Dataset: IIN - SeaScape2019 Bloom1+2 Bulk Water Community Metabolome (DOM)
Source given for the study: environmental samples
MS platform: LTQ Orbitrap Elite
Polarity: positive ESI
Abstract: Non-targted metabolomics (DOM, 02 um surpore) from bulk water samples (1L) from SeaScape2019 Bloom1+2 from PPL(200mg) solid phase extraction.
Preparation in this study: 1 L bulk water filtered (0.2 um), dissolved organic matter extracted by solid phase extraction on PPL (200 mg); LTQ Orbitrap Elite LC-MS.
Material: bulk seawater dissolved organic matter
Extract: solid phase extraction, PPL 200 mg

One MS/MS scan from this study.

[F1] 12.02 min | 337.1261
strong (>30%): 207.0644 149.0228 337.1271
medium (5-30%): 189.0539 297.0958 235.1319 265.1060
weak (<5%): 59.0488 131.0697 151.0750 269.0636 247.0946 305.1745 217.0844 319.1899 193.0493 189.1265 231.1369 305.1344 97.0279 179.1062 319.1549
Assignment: The ion is C17H21O7+. Class: Benzene and substituted derivatives. (p = 0.98).
Annotated peaks: 59.0488 = C3H7O+; 149.0228 = C8H5O3+ (C9H16O4 lost); 189.0539 = C11H9O3+ (C6H12O4 lost); 207.0644 = C11H11O4+ (C6H10O3 lost); 235.1319 = C14H19O3+ (C3H2O4 lost); 265.1060 = C14H17O5+ (C3H4O2 lost); 297.0958 = C14H17O7+ (C3H4 lost); 337.1271 = C17H21O7+ precursor
